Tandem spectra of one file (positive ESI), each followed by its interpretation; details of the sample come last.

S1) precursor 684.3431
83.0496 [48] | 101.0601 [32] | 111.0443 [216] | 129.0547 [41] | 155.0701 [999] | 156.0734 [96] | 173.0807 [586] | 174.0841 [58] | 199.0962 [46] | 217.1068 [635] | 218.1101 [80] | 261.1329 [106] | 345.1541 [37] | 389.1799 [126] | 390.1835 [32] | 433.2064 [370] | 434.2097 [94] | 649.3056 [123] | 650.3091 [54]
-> C30H54NO16+; most likely C30H50O16 as [M+NH4]+. No structure assigned. Likely class: Carboxylic acids and derivatives. (p = 0.96). Eluted at 251 s.
Annotated peaks: m/z 83.0496 C5H7O+; m/z 111.0443 C6H7O2+; m/z 129.0547 C6H9O3+; m/z 199.0962 C10H15O4+; m/z 217.1068 C10H17O5+; m/z 261.1329 C12H21O6+; m/z 389.1799 C18H29O9+; m/z 433.2064 C20H33O10+; m/z 649.3056 C30H49O15+ loss of H2O + NH3

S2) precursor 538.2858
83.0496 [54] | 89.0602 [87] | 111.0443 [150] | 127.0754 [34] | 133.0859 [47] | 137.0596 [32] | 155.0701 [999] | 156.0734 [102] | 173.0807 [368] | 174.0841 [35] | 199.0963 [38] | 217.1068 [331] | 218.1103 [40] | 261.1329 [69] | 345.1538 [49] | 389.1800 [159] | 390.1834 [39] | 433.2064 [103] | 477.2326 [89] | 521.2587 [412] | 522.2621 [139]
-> C24H44NO12+; most likely C24H40O12 as [M+NH4]+. No structure assigned. Likely class: Carboxylic acids and derivatives. (p = 0.88). Eluted at 253 s.
Annotated peaks: m/z 83.0496 C5H7O+; m/z 89.0602 C4H9O2+; m/z 111.0443 C6H7O2+; m/z 217.1068 C10H17O5+; m/z 261.1329 C12H21O6+; m/z 345.1538 C16H25O8+; m/z 389.1800 C18H29O9+; m/z 433.2064 C20H33O10+; m/z 477.2326 C22H37O11+ loss of C2H7NO; m/z 521.2587 C24H41O12+ loss of NH3

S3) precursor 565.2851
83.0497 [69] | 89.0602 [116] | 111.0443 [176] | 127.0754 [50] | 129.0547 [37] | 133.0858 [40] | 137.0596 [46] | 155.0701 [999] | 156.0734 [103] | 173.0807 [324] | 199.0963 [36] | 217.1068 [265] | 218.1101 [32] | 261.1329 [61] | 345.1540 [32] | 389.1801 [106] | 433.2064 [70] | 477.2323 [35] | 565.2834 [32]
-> C26H45O13+; most likely C26H44O13 as [M+H]+. No structure assigned. Likely class: Carboxylic acids and derivatives. (p = 0.92). Eluted at 254 s.
Annotated peaks: m/z 83.0497 C5H7O+; m/z 89.0602 C4H9O2+; m/z 111.0443 C6H7O2+; m/z 127.0754 C7H11O2+; m/z 137.0596 C8H9O2+; m/z 217.1068 C10H17O5+; m/z 261.1329 C12H21O6+; m/z 389.1801 C18H29O9+; m/z 433.2064 C20H33O10+; m/z 565.2834 C26H45O13+ precursor

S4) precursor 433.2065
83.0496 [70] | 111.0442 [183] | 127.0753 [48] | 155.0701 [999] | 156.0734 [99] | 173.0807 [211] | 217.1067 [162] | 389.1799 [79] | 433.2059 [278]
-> Composition C20H33O10+; not identified further. Likely class: Carboxylic acids and derivatives. Possibly formed in the source. (p = 0.94). Eluted at 255 s.
Annotated peaks: m/z 83.0496 C5H7O+; m/z 111.0442 C6H7O2+; m/z 127.0753 C7H11O2+; m/z 217.1067 C10H17O5+; m/z 389.1799 C18H29O9+ loss of C2H4O; m/z 433.2059 C20H33O10+ precursor

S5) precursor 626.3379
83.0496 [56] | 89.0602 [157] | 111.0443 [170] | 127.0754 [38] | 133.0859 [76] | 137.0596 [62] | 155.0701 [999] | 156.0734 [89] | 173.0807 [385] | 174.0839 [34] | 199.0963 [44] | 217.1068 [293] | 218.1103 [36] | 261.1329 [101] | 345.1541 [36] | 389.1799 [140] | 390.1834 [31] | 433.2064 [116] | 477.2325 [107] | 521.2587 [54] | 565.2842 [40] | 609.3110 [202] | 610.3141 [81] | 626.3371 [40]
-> C28H52NO14+; most likely C28H48O14 as [M+NH4]+. No structure assigned. Likely class: Carboxylic acids and derivatives. (p = 0.93). Eluted at 258 s.
Annotated peaks: m/z 83.0496 C5H7O+; m/z 89.0602 C4H9O2+; m/z 111.0443 C6H7O2+; m/z 137.0596 C8H9O2+; m/z 199.0963 C10H15O4+; m/z 217.1068 C10H17O5+; m/z 261.1329 C12H21O6+; m/z 389.1799 C18H29O9+; m/z 433.2064 C20H33O10+; m/z 477.2325 C22H37O11+; m/z 521.2587 C24H41O12+; m/z 609.3110 C28H49O14+ loss of NH3; m/z 626.3371 C28H52NO14+ precursor

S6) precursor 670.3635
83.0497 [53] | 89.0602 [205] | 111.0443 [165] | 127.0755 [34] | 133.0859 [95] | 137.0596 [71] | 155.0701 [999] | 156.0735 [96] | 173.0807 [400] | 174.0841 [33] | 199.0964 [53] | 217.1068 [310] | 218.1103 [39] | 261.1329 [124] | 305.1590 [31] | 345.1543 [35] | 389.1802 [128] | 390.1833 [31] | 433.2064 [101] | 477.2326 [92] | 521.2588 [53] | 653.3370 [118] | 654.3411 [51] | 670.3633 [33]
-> C30H56NO15+; most likely C30H52O15 as [M+NH4]+. No structure assigned. Likely class: Carboxylic acids and derivatives. (p = 0.93). Eluted at 258 s.
Annotated peaks: m/z 83.0497 C5H7O+; m/z 89.0602 C4H9O2+; m/z 111.0443 C6H7O2+; m/z 137.0596 C8H9O2+; m/z 199.0964 C10H15O4+; m/z 217.1068 C10H17O5+; m/z 261.1329 C12H21O6+; m/z 389.1802 C18H29O9+; m/z 433.2064 C20H33O10+; m/z 477.2326 C22H37O11+; m/z 521.2588 C24H41O12+; m/z 653.3370 C30H53O15+ loss of NH3; m/z 670.3633 C30H56NO15+ precursor

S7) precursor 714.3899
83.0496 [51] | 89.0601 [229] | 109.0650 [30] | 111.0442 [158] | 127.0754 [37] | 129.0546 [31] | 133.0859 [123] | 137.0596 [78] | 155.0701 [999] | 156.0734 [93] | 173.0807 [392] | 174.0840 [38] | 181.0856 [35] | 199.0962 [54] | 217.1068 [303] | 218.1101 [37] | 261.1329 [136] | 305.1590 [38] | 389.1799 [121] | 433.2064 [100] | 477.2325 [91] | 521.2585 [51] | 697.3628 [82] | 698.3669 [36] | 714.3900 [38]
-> C32H60NO16+; most likely C32H56O16 as [M+NH4]+. No structure assigned. (p = 0.90). Eluted at 259 s.
Annotated peaks: m/z 83.0496 C5H7O+; m/z 89.0601 C4H9O2+; m/z 111.0442 C6H7O2+; m/z 137.0596 C8H9O2+; m/z 199.0962 C10H15O4+; m/z 217.1068 C10H17O5+; m/z 261.1329 C12H21O6+; m/z 389.1799 C18H29O9+; m/z 433.2064 C20H33O10+; m/z 477.2325 C22H37O11+; m/z 521.2585 C24H41O12+; m/z 697.3628 C32H57O16+ loss of NH3; m/z 714.3900 C32H60NO16+ precursor

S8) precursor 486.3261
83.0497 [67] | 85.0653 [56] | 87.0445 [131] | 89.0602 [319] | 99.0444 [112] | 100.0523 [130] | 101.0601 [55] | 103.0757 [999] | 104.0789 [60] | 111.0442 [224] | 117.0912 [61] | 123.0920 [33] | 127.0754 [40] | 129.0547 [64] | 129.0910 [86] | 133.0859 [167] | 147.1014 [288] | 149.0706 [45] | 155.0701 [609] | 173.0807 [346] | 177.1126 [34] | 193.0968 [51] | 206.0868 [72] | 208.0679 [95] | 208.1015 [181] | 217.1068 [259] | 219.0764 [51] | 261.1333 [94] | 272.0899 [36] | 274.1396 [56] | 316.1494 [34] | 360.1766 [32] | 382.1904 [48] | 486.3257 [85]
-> C22H48NO10+; most likely C22H44O10 as [M+NH4]+. No structure assigned. (p = 0.95). Eluted at 262 s.
Annotated peaks: m/z 83.0497 C5H7O+; m/z 85.0653 C5H9O+; m/z 87.0445 C4H7O2+; m/z 89.0602 C4H9O2+; m/z 99.0444 C5H7O2+; m/z 101.0601 C5H9O2+; m/z 103.0757 C5H11O2+; m/z 111.0442 C6H7O2+; m/z 117.0912 C6H13O2+; m/z 127.0754 C7H11O2+; m/z 129.0547 C6H9O3+; m/z 129.0910 C7H13O2+; m/z 147.1014 C7H15O3+; m/z 217.1068 C10H17O5+; m/z 261.1333 C12H21O6+; m/z 486.3257 C22H48NO10+ precursor

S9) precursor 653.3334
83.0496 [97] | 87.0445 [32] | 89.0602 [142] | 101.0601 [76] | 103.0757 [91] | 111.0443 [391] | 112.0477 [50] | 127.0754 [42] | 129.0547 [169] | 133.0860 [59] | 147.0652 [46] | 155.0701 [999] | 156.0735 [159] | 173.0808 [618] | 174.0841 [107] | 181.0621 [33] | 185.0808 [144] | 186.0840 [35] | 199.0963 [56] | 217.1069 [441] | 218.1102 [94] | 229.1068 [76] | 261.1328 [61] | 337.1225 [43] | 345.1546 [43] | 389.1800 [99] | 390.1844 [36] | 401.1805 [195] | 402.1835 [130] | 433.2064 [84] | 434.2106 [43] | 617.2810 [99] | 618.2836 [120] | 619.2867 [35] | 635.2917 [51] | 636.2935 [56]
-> Composition C30H53O15+; not identified further. (p = 0.94). Eluted at 264 s.
Annotated peaks: m/z 83.0496 C5H7O+; m/z 89.0602 C4H9O2+; m/z 101.0601 C5H9O2+; m/z 103.0757 C5H11O2+; m/z 111.0443 C6H7O2+; m/z 127.0754 C7H11O2+; m/z 129.0547 C6H9O3+; m/z 147.0652 C6H11O4+; m/z 185.0808 C9H13O4+; m/z 199.0963 C10H15O4+; m/z 217.1069 C10H17O5+; m/z 229.1068 C11H17O5+; m/z 261.1328 C12H21O6+; m/z 337.1225 C24H17O2+; m/z 345.1546 C16H25O8+; m/z 389.1800 C18H29O9+; m/z 401.1805 C19H29O9+; m/z 433.2064 C20H33O10+

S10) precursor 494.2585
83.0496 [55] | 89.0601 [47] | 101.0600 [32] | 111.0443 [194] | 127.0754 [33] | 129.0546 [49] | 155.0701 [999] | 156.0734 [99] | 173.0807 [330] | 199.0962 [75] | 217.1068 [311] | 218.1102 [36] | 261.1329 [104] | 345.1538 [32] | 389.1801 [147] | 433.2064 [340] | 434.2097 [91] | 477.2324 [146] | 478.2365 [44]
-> C22H40NO11+; most likely C22H36O11 as [M+NH4]+. No structure assigned. Likely class: Carboxylic acids and derivatives. (p = 0.98). Eluted at 270 s.
Annotated peaks: m/z 83.0496 C5H7O+; m/z 89.0601 C4H9O2+; m/z 111.0443 C6H7O2+; m/z 129.0546 C6H9O3+; m/z 199.0962 C10H15O4+; m/z 217.1068 C10H17O5+; m/z 261.1329 C12H21O6+; m/z 389.1801 C18H29O9+; m/z 433.2064 C20H33O10+ loss of C2H7NO; m/z 477.2324 C22H37O11+ loss of NH3

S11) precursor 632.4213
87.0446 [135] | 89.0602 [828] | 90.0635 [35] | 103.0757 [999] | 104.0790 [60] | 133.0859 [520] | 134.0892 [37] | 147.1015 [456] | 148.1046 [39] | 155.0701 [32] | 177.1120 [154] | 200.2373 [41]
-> Composition C29H62NO13+; not identified further. (p = 0.94). Eluted at 270 s.
Annotated peaks: m/z 87.0446 C4H7O2+; m/z 89.0602 C4H9O2+; m/z 103.0757 C5H11O2+; m/z 147.1015 C7H15O3+; m/z 177.1120 C8H17O4+; m/z 200.2373 C13H30N+

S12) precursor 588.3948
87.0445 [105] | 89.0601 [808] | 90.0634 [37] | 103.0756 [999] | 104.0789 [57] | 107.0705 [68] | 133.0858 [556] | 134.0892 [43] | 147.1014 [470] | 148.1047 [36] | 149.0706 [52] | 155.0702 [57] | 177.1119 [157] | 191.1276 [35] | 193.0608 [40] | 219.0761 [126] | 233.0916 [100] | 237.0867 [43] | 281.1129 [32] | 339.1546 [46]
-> C27H58NO12+; most likely C27H54O12 as [M+NH4]+. No structure assigned. (p = 0.90). Eluted at 271 s.
Annotated peaks: m/z 87.0445 C4H7O2+; m/z 89.0601 C4H9O2+; m/z 103.0756 C5H11O2+; m/z 107.0705 C4H11O3+; m/z 147.1014 C7H15O3+; m/z 177.1119 C8H17O4+

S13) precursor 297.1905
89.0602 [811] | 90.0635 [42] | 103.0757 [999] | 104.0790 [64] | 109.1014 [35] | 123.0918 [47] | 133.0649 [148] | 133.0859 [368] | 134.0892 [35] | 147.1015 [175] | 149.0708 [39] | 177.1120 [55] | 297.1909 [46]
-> C13H29O7+; most likely C13H28O7 as [M+H]+. No structure assigned. Likely class: Organooxygen compounds. (p = 0.99). Eluted at 273 s.
Chance of each structure for C13H28O7 [M+H]+: 0.55 hexaethylene glycol monomethyl ether, COCCOCCOCCOCCOCCOCCO; 0.45 not listed
Annotated peaks: m/z 89.0602 C4H9O2+; m/z 103.0757 C5H11O2+; m/z 133.0649 C9H9O+; m/z 147.1015 C7H15O3+; m/z 177.1120 C8H17O4+; m/z 297.1909 C13H29O7+ precursor

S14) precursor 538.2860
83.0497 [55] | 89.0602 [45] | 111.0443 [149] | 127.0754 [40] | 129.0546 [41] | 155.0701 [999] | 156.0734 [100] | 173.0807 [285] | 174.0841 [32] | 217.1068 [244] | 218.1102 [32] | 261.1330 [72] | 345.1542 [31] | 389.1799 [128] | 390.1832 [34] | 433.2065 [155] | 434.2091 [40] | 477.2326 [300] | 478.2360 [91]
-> C24H44NO12+; most likely C24H40O12 as [M+NH4]+. No structure assigned. Likely class: Carboxylic acids and derivatives. (p = 0.90). Eluted at 274 s.
Annotated peaks: m/z 83.0497 C5H7O+; m/z 89.0602 C4H9O2+; m/z 111.0443 C6H7O2+; m/z 129.0546 C6H9O3+; m/z 217.1068 C10H17O5+; m/z 261.1330 C12H21O6+; m/z 389.1799 C18H29O9+; m/z 433.2065 C20H33O10+; m/z 477.2326 C22H37O11+ loss of C2H7NO

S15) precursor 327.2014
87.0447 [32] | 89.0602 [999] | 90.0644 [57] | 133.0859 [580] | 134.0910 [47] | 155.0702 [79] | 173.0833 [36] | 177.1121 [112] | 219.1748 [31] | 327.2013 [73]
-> heptaethylene glycol, OCCOCCOCCOCCOCCOCCOCCO or a close isomer (C14H30O8, [M+H]+). Likely class: Organooxygen compounds. (p = 0.96). Eluted at 276 s.
Chance of each structure for C14H30O8 [M+H]+: 0.47 heptaethylene glycol, OCCOCCOCCOCCOCCOCCOCCO; 0.53 not listed
Annotated peaks: m/z 89.0602 C4H9O2+; m/z 177.1121 C8H17O4+; m/z 327.2013 C14H31O8+ precursor

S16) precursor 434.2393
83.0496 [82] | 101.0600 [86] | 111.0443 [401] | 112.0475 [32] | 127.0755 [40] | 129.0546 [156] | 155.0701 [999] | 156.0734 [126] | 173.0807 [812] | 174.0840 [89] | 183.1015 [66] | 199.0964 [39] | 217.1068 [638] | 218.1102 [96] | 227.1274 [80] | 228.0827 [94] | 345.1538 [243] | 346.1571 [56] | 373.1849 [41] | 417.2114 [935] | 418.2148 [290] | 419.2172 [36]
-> C20H36NO9+; most likely C20H32O9 as [M+NH4]+. No structure assigned. (p = 0.98). Eluted at 278 s.
Chance of each structure for C20H32O9 [M+NH4]+: 0.15 O=C1CCCCC(=O)OCCOCCOC(=O)CCCCC(=O)OCCCCO1 (in silico); 0.85 not listed
Annotated peaks: m/z 83.0496 C5H7O+; m/z 101.0600 C5H9O2+; m/z 111.0443 C6H7O2+; m/z 127.0755 C7H11O2+; m/z 129.0546 C6H9O3+; m/z 183.1015 C10H15O3+; m/z 217.1068 C10H17O5+; m/z 227.1274 C12H19O4+; m/z 228.0827 C17H10N+; m/z 345.1538 C16H25O8+ loss of C4H11NO; m/z 373.1849 C18H29O8+ loss of C2H7NO; m/z 417.2114 C20H33O9+ loss of NH3

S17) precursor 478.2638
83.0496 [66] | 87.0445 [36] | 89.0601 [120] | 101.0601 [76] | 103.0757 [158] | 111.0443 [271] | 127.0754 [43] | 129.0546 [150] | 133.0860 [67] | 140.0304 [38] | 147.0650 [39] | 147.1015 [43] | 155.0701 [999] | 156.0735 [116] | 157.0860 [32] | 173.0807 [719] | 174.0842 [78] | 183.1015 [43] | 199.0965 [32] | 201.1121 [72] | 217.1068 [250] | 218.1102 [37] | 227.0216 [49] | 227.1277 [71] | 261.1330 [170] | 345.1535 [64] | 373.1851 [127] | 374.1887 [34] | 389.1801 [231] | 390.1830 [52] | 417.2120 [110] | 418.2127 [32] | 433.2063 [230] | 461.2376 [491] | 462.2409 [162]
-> C22H40NO10+; most likely C22H36O10 as [M+NH4]+. No structure assigned. (p = 0.90). Eluted at 281 s.
Annotated peaks: m/z 83.0496 C5H7O+; m/z 89.0601 C4H9O2+; m/z 101.0601 C5H9O2+; m/z 103.0757 C5H11O2+; m/z 111.0443 C6H7O2+; m/z 127.0754 C7H11O2+; m/z 129.0546 C6H9O3+; m/z 147.1015 C7H15O3+; m/z 183.1015 C10H15O3+; m/z 201.1121 C10H17O4+; m/z 217.1068 C10H17O5+; m/z 227.1277 C12H19O4+; m/z 261.1330 C12H21O6+; m/z 345.1535 C16H25O8+; m/z 373.1851 C18H29O8+; m/z 389.1801 C18H29O9+ loss of C4H11NO; m/z 417.2120 C20H33O9+ loss of C2H7NO; m/z 433.2063 C20H33O10+ loss of C2H7N; m/z 461.2376 C22H37O10+ loss of NH3

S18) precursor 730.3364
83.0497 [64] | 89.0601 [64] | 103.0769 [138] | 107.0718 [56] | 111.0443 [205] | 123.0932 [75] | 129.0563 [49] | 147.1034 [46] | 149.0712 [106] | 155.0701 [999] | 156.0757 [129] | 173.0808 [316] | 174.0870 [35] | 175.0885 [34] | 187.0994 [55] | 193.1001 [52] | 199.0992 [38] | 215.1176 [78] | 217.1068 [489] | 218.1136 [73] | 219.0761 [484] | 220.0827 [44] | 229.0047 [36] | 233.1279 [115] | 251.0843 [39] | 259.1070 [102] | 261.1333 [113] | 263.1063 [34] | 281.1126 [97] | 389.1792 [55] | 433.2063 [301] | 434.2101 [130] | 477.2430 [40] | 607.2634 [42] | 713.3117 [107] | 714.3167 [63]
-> Ion C38H45FN7O7+; neutral C38H44FN7O7, RDBE 20; structure open. Eluted at 283 s.
Annotated peaks: m/z 83.0497 C5H7O+; m/z 111.0443 C6H7O2+; m/z 123.0932 C4H12FN2O+; m/z 149.0712 C8H9N2O+; m/z 215.1176 C13H15N2O+; m/z 218.1136 C8H16N3O4+; m/z 219.0761 C11H11N2O3+; m/z 713.3117 C38H42FN6O7+ loss of NH3

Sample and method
Sample origin: Homo sapiens
Mass spectrometer: Q Exactive
Preparation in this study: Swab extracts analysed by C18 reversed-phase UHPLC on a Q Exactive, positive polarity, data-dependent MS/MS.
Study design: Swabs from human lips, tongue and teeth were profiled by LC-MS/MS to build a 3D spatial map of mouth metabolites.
Method: C18 RP-UHPLC, Q Exactive, positive mode
Material: mouth swab
Dataset: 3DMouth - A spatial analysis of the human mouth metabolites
Tags: Human, Swab, Mouth, Teeth
